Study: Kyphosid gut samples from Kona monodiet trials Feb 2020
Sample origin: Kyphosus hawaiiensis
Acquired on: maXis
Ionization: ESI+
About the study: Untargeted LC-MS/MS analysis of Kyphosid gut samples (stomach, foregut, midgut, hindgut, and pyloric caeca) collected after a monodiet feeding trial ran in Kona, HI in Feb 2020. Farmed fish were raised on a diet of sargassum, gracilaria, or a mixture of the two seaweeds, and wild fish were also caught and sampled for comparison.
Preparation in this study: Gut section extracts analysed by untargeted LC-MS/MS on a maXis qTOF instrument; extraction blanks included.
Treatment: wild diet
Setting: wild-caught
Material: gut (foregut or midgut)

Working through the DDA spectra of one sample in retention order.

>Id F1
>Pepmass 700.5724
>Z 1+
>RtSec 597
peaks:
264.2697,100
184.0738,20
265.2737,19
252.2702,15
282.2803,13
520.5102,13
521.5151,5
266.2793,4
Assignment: Fragments are those of a hexosylceramide. Mass fits HexCer 18:1;O2/16:0, C40H77NO8, as [M+H]+.
Peak assignments: m/z 264.2697 C18H34N+; m/z 282.2803 C18H36NO+; m/z 520.5102 C34H66NO2+

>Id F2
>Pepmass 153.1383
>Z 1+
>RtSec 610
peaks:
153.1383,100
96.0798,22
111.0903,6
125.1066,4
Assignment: Ion formula C9H17N2+; adduct and structure open.
Peak assignments: m/z 96.0798 C6H10N+; m/z 125.1066 C7H13N2+; m/z 153.1383 precursor

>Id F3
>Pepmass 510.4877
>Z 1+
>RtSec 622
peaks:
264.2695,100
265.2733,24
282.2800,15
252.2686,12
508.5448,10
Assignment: Lipid: Cer 18:1;O2/14:0 (C32H63NO3, [M+H]+).
Peak assignments: m/z 252.2686 C17H34N+; m/z 264.2695 C18H34N+; m/z 282.2800 C18H36NO+

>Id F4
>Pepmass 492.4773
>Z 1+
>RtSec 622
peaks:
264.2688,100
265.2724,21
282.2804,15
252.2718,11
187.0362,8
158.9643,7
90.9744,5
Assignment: [M+H-H2O]+ of Cer 18:1;O2/14:0, C32H63NO3 (rule-based lipid annotation).
Peak assignments: m/z 264.2688 C18H34N+; m/z 282.2804 C18H36NO+

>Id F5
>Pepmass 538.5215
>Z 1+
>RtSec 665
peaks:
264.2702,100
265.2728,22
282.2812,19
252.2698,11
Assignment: Level 3: Cer 18:1;O2/16:0 | C34H67NO3 | [M+H]+.
Peak assignments: m/z 252.2698 C17H34N+

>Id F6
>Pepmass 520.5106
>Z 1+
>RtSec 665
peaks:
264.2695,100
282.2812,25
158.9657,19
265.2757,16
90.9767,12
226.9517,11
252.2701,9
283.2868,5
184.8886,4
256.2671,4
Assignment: ceramide; Cer 18:1;O2/16:0; C34H67NO3; [M+H-H2O]+.
Peak assignments: m/z 264.2695 C18H34N+

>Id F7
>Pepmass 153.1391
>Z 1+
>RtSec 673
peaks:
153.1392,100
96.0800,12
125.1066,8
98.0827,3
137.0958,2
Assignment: Ion formula C9H17N2+; adduct and structure open.
Peak assignments: m/z 96.0800 C6H10N+; m/z 125.1066 C7H13N2+; m/z 153.1392 precursor
